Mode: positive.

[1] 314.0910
86.0965,50 / 97.0284,612 <C5H5O2+> / 132.1019,52 / 136.0618,999 <C5H6N5+> / 143.0161,55 <C6H7O2S+> / 164.0567,62 <C6H6N5O+> / 178.0724,36 <C7H8N5O+> / 179.0374,37
296.0805,51 / 314.0910,129 <precursor>
Call: C11H15N5O4S, [M+H]+: 5'-Deoxy-5'-(methylsulfinyl)adenosine or an isomer (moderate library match). CS(=O)CC1OC(n2cnc3c(N)ncnc32)C(O)C1O. Class: Nucleosides, nucleotides, and analogues / 5'-deoxyribonucleosides. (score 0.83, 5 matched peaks). tR 22 s.

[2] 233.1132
72.0810,999 <C4H10N+> / 88.0394,762 <C3H6NO2+> / 118.0862,966 <C5H12NO2+> / 127.0866,456 <C6H11N2O+> / 142.0863,197 <C7H12NO2+ (C2H5NO3 lost)> / 152.0706,676 <C8H10NO2+ (CH7NO3 lost)> / 173.0922,286 <C7H13N2O3+ (C2H4O2 lost)> / 187.1078,938 <C8H15N2O3+ (CH2O2 lost)>
198.0761,391 <C9H12NO4+ (H2O + NH3 lost)> / 233.1131,164 <precursor>
Call: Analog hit: aspartylleucine | CC(C)CC(NC(=O)C(N)CC(=O)O)C(=O)O | [M+H]+ | delta -14.0157 | -CH2. Ion C9H17N2O5+, neutral C9H16N2O5. Reads as one CH2 fewer (demethylated form or lower homolog). The scaffold is a hypothesis. tR 24 s.

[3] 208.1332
58.0655,21 / 59.0733,11 / 60.0812,144 <C3H10N+> / 79.0544,13 / 103.0542,131 / 107.0491,110 <C7H7O+> / 131.0491,354 <C9H7O+ (C3H11NO lost)> / 132.0524,17
149.0597,107 <C9H9O2+ (C3H9N lost)> / 208.1332,999 <precursor>
Call: C12H17NO2, [M+H]+: Phenylalanine betaine or an isomer (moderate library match). C[N+](C)(C)C(Cc1ccccc1)C(=O)[O-]. Compound class: Carboxylic acids and derivatives. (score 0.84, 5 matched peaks). tR 31 s.

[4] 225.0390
68.9975,81 <C3HO2+> / 129.0181,99 <C5H5O4+ (C5H4O2 lost)> / 155.9746,73 / 165.0182,999 <C8H5O4+ (C2H4O2 lost)> / 165.0552,67 / 178.0862,200 / 179.0333,137 <C9H7O4+ (CH2O2 lost)> / 183.0290,217 <C8H7O5+ (C2H2O lost)>
193.0136,114 <C9H5O5+ (CH4O lost)> / 225.0390,151 <precursor>
Call: Ion formula C10H9O6+; adduct and structure open. tR 36 s.

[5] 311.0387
136.0756,389 / 165.0548,465 <C9H9O3+> / 182.0813,442 / 195.0288,779 <C9H7O5+> / 205.0132,763 / 219.0290,666 <C11H7O5+ (C2H4O4 lost)> / 223.0240,374 <C10H7O6+ (C3H4O3 lost)> / 239.0185,706 <C10H7O7+ (C3H4O2 lost)>
247.0237,939 <C12H7O6+ (CH2O2 + H2O lost)> / 263.0183,999 <C12H7O7+ (CH4O2 lost)>
Call: Best ion formula, uncertain: C13H11O9+. tR 38 s.

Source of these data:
Source given for the study: environmental samples
Instrument: Q Exactive
Preparation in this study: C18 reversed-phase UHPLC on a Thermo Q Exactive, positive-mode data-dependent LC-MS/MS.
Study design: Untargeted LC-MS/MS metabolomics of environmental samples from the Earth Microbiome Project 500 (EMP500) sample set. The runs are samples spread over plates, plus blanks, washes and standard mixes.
Method: C18 reversed-phase UHPLC, Q Exactive, positive mode
Title: EMP 500 Metabolomics
